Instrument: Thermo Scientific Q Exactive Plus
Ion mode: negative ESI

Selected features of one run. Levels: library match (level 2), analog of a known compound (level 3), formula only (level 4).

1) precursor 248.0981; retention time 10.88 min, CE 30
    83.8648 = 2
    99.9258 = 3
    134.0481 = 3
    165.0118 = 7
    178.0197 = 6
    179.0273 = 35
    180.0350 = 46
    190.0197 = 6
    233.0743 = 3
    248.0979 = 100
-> Likely formula C11H15N5S ([M-H]-, ion C11H14N5S-). Likely class: Imidazopyrimidines. Confidence 0.98.
Fragment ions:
248.0979 C11H14N5S- precursor
190.0197 C7H4N5S- (C4H10 lost)
180.0350 C6H6N5S- (C5H8 lost)
179.0273 C6H5N5S-•
178.0197 C6H4N5S- (C5H10 lost)
165.0118 C5H3N5S-•
134.0481 C5H4N5-
Possible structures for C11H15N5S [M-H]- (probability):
N-(3-methylbut-2-enyl)-2-methylsulfanyl-7H-purin-6-amine, CSc1nc(NCC=C(C)C)c2[nH]cnc2n1 43%
N-(3-methylbut-2-enyl)-8-methylsulfanyl-7H-purin-6-amine, CSc1nc2ncnc(NCC=C(C)C)c2[nH]1 9%
not listed 48%

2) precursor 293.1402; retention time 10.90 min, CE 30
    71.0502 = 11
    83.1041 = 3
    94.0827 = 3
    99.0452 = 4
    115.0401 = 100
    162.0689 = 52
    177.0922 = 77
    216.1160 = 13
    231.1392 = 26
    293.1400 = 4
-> Ion formula C16H21O5-; adduct and structure open. Confidence 1.00.
Fragment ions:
293.1400 C16H21O5- precursor
231.1392 C15H19O2- (CH2O3 lost)
216.1160 C14H16O2-•
177.0922 C11H13O2-
162.0689 C10H10O2-•
115.0401 C5H7O3-
99.0452 C5H7O2-
71.0502 C4H7O-

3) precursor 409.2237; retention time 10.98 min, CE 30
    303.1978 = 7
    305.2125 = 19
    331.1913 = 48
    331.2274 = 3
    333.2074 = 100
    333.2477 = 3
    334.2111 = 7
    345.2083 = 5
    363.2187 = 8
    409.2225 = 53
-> Ion formula C22H33O7-; adduct and structure open. Confidence 0.98.
Fragment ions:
409.2225 C22H33O7- precursor
363.2187 C21H31O5- (CH2O2 lost)
333.2074 C20H29O4- (C2H4O3 lost)
331.1913 C20H27O4- (C2H6O3 lost)
305.2125 C19H29O3-

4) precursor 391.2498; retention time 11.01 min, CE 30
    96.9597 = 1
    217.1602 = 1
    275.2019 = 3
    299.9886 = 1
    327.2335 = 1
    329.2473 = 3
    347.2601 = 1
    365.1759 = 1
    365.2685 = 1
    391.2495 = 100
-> Likely formula C23H36O5 ([M-H]-, ion C23H35O5-). Confidence 0.96.
Fragment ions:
391.2495 C23H35O5- precursor
347.2601 C22H35O3- (CO2 lost)
329.2473 C22H33O2- (CH2O3 lost)
327.2335 C22H31O2- (CH2O2 + H2O lost)
275.2019 C18H27O2-
217.1602 C15H21O-
Possible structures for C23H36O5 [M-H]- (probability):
CC(CC(=O)O)C1CCC2C3C(=O)CC4CC(O)CCC4(C)C3CC(O)C12C 42%
CC12CCC(=O)CC1CC(O)C1C2CC(O)C2(C)C(CCCC(=O)O)CCC12 11%
not listed 47%

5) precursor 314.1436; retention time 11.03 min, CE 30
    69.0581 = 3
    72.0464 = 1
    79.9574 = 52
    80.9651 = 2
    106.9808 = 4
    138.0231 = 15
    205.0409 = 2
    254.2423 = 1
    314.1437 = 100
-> Likely formula C15H25NO4S ([M-H]-, ion C15H24NO4S-). Likely class: Organic sulfonic acids and derivatives. Confidence 1.00.
Fragment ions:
314.1437 C15H24NO4S- precursor
138.0231 C3H8NO3S-
106.9808 C2H3O3S-
Possible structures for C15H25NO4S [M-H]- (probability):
CCC=CCC=CCCC=CC(=O)N(C)CCS(=O)(=O)O (in silico) 15%
not listed 85%

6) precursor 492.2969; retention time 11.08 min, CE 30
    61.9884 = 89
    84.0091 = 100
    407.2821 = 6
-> Formula only (level 4): ion C27H42NO7-; adduct uncertain.
Fragment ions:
84.0091 C3H2NO2-

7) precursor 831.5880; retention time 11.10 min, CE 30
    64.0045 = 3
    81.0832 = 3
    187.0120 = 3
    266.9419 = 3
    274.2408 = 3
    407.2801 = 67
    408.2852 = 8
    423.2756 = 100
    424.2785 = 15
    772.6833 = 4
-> No confident match or formula.

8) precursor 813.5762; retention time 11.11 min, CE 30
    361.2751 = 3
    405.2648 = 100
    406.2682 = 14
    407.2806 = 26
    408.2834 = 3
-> Unknown.

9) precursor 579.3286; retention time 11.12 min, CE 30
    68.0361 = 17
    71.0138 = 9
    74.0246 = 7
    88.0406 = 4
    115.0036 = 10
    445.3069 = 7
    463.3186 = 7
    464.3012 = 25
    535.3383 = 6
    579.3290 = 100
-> Likely formula C30H48N2O9 ([M-H]-, ion C30H47N2O9-). Likely class: Steroids and steroid derivatives. Confidence 0.95.
Fragment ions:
579.3290 C30H47N2O9- precursor
535.3383 C29H47N2O7- (CO2 lost)
464.3012 C26H42NO6-
463.3186 C26H43N2O5-
445.3069 C26H41N2O4-
115.0036 C4H3O4-
88.0406 C3H6NO2-
74.0246 C2H4NO2-
71.0138 C3H3O2-
Possible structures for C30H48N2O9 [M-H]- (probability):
CC(CCC(=O)NCC(=O)NC(CC(=O)O)C(=O)O)C1CCC2C3C(O)CC4CC(O)CCC4(C)C3CC(O)C12C (in silico) 10%
CC(CCC(=O)NCC(=O)NC(CC(=O)O)C(=O)O)C1CCC2C3C(O)C(O)C4CC(O)CCC4(C)C3CCC12C (in silico) 8%
not listed 82%

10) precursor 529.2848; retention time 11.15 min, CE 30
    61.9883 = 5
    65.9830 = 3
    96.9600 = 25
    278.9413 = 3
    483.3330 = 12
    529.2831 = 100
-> Not annotated.

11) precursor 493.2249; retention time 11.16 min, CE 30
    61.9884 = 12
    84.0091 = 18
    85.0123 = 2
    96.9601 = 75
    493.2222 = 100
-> Ion formula C24H38NaO7S-; adduct and structure open. Likely class: Steroids and steroid derivatives. This ion alone may not settle the call. Confidence 0.98.
Fragment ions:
493.2222 C24H38NaO7S- precursor
96.9601 HO4S-

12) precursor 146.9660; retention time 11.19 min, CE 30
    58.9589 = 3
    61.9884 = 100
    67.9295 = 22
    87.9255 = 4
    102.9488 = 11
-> Unknown.

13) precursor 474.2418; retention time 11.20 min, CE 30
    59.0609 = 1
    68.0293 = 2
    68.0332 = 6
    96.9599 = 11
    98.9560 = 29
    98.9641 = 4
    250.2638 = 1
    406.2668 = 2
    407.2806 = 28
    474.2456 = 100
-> No confident match or formula.

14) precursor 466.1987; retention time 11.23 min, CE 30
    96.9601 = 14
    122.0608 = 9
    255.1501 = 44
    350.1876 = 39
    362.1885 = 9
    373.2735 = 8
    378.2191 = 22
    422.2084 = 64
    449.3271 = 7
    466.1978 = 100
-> Likely formula C25H29N3O6 ([M-H]-, ion C25H28N3O6-). Confidence 0.97.
Fragment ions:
466.1978 C25H28N3O6- precursor
422.2084 C24H28N3O4- (CO2 lost)
378.2191 C23H28N3O2- (C2O4 lost)
362.1885 C24H26O3-•
350.1876 C21H24N3O2-
255.1501 C16H19N2O-
122.0608 C7H8NO-

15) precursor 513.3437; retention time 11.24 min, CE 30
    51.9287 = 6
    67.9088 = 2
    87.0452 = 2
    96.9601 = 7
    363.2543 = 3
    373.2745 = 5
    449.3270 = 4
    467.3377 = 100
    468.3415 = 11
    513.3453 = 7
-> Ion formula C28H49O8-; adduct and structure open. Likely class: Steroids and steroid derivatives. Confidence 1.00.
Fragment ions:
513.3453 C28H49O8- precursor
467.3377 C27H47O6- (CH2O2 lost)
449.3270 C27H45O5- (CH2O2 + H2O lost)

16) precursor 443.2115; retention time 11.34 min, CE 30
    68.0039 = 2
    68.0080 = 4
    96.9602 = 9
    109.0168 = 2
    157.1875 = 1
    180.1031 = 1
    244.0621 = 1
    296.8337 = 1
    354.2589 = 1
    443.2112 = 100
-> Unassigned.

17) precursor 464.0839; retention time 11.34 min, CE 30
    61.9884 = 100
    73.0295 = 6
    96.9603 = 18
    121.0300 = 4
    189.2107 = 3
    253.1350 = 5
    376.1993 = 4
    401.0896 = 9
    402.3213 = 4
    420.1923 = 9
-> Unassigned.

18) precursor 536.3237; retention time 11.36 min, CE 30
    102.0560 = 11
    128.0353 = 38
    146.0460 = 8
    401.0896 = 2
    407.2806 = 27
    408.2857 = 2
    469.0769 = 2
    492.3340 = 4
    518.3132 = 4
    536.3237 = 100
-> Ion formula C29H46NO8-; adduct and structure open. Likely class: Steroids and steroid derivatives. Confidence 1.00.
Fragment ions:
536.3237 C29H46NO8- precursor
518.3132 C29H44NO7- (H2O lost)
492.3340 C28H46NO6- (CO2 lost)
407.2806 C24H39O5-
146.0460 C5H8NO4-
128.0353 C5H6NO3-
102.0560 C4H8NO2-

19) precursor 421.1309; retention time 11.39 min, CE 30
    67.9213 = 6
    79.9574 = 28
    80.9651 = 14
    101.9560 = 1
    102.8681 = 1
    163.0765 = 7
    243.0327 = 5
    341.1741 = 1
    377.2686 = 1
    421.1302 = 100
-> Likely formula C19H28O7S ([M+Na-2H]-, ion C19H26NaO7S-). This ion alone may not settle the call. Confidence 0.92.
Fragment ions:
421.1302 C19H26NaO7S- precursor
243.0327 C10H11O5S-
163.0765 C10H11O2-
80.9651 HO3S-

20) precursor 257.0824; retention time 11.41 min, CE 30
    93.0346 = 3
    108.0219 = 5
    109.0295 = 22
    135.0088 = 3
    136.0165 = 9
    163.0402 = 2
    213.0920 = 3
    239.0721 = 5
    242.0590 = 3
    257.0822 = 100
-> Formula C15H14O4, ion [M-H]-. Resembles O-Desmethylangolensin (CC(C(=O)c1ccc(O)cc1O)c1ccc(O)cc1) but not peak for peak; possibly an isomer. (Phenylpropanoids and polyketides > Alpha-methyldeoxybenzoin flavonoids).
Fragment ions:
257.0822 C15H13O4- precursor
242.0590 C14H10O4-•
239.0721 C15H11O3- (H2O lost)
163.0402 C9H7O3- (C6H6O lost)
136.0165 C7H4O3-•
109.0295 C6H5O2-
108.0219 C6H4O2-•
93.0346 C6H5O-

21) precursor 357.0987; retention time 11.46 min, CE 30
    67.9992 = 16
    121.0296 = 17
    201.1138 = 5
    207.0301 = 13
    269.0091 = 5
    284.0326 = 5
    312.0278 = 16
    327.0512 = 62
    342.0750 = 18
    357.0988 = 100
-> Likely formula C19H18O7 ([M-H]-, ion C19H17O7-). Confidence 0.93.
Fragment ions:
357.0988 C19H17O7- precursor
342.0750 C18H14O7-•
327.0512 C17H11O7- (C2H6 lost)
207.0301 C10H7O5-
121.0296 C7H5O2-
Possible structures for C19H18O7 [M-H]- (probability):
COc1ccc(-c2oc3cc(OC)c(OC)c(O)c3c(=O)c2C)cc1O 10%
not listed 90%

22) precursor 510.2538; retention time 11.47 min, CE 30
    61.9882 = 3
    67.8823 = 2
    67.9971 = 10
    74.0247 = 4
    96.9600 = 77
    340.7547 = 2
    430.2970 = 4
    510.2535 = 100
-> Likely formula C26H41NO7S ([M-H]-, ion C26H40NO7S-). Likely class: Steroids and steroid derivatives. Confidence 0.97.
Fragment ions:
510.2535 C26H40NO7S- precursor
430.2970 C26H40NO4- (SO3 lost)
96.9600 HO4S-
74.0247 C2H4NO2-
Possible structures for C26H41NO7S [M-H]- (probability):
CC(CCC(=O)NCC(=O)O)C1CCC2C3CC=C4CC(OS(=O)(=O)O)CCC4(C)C3CCC12C 49%
not listed 51%

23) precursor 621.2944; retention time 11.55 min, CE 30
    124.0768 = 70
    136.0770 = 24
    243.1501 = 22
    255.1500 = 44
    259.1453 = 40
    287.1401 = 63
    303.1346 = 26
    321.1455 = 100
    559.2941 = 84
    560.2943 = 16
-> Likely formula C33H42N4O8 ([M-H]-, ion C33H41N4O8-). Likely class: Tetrapyrroles and derivatives. Confidence 0.97.
Fragment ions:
559.2941 C32H39N4O5- (CH2O3 lost)
321.1455 C16H21N2O5-
303.1346 C16H19N2O4-
287.1401 C16H19N2O3-
259.1453 C15H19N2O2-
255.1500 C16H19N2O-
243.1501 C15H19N2O-
136.0770 C8H10NO-
124.0768 C7H10NO-

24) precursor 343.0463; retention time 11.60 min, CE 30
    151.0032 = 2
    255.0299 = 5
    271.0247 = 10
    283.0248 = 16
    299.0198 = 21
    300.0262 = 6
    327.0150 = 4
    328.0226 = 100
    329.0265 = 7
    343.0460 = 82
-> Ion formula C17H11O8-; adduct and structure open. Likely class: Flavonoids. Confidence 1.00.

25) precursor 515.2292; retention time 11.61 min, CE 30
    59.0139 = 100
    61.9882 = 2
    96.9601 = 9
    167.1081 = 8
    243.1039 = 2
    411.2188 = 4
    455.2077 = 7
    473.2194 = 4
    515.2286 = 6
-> Ion formula C28H35O9-; adduct and structure open. Confidence 0.96.
Fragment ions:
515.2286 C28H35O9- precursor
473.2194 C26H33O8- (C2H2O lost)
455.2077 C26H31O7- (C2H4O2 lost)
167.1081 C10H15O2-
59.0139 C2H3O2-

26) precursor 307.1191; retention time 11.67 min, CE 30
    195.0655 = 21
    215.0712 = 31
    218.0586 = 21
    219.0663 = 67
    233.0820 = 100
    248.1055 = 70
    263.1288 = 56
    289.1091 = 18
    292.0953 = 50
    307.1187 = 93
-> Ion formula C16H19O6-; adduct and structure open. Confidence 1.00.
Fragment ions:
307.1187 C16H19O6- precursor
292.0953 C15H16O6-•
263.1288 C15H19O4- (CO2 lost)
248.1055 C14H16O4-•
233.0820 C13H13O4- (C3H6O2 lost)
219.0663 C12H11O4- (C4H8O2 lost)
218.0586 C12H10O4-•
215.0712 C13H11O3- (C3H8O3 lost)
195.0655 C10H11O4-

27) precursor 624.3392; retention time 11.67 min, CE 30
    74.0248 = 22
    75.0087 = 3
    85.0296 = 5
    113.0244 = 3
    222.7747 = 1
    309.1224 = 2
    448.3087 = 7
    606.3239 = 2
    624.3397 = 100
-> Likely formula C32H51NO11 ([M-H]-, ion C32H50NO11-). Confidence 0.97.
Fragment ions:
624.3397 C32H50NO11- precursor
113.0244 C5H5O3-
85.0296 C4H5O2-
75.0087 C2H3O3-
74.0248 C2H4NO2-
Possible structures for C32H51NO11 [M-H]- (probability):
Glycochenodeoxycholic acid 3-glucuronide, CC(CCC(=O)NCC(=O)O)C1CCC2C3C(O)CC4CC(OC5OC(C(=O)O)C(O)C(O)C5O)CCC4(C)C3CCC12C 18%
CC(CCC(=O)NCC(=O)O)C1CCC2C3CCC4CC(OC5OC(C(=O)O)C(O)C(O)C5O)CCC4(C)C3CC(O)C12C (in silico) 4%
not listed 78%

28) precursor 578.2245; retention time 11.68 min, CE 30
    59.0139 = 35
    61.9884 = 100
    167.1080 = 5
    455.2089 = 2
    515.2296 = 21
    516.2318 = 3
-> Level 4: C28H36NO12-.
Fragment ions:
167.1080 C10H15O2-
59.0139 C2H3O2-

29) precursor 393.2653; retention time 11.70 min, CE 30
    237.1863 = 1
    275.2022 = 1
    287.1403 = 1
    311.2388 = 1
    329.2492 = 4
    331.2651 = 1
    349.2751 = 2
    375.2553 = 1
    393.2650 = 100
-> Ion formula C23H37O5-; adduct and structure open. Likely class: Steroids and steroid derivatives. Confidence 1.00.
Fragment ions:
393.2650 C23H37O5- precursor
349.2751 C22H37O3- (CO2 lost)
331.2651 C22H35O2- (CH2O3 lost)
329.2492 C22H33O2- (CH2O2 + H2O lost)
311.2388 C22H31O- (CH6O4 lost)
275.2022 C18H27O2-
237.1863 C15H25O2-

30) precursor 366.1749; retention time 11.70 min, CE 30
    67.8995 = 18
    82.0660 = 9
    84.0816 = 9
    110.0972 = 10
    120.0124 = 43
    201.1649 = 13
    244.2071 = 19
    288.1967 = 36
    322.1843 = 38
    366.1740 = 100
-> Likely formula C19H29NO4S ([M-H]-, ion C19H28NO4S-). Confidence 0.98.
Fragment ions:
366.1740 C19H28NO4S- precursor
322.1843 C18H28NO2S- (CO2 lost)
288.1967 C18H26NO2- (CH2O2S lost)
244.2071 C17H26N-
201.1649 C15H21-
120.0124 C3H6NO2S-
110.0972 C7H12N-
84.0816 C5H10N-
82.0660 C5H8N-
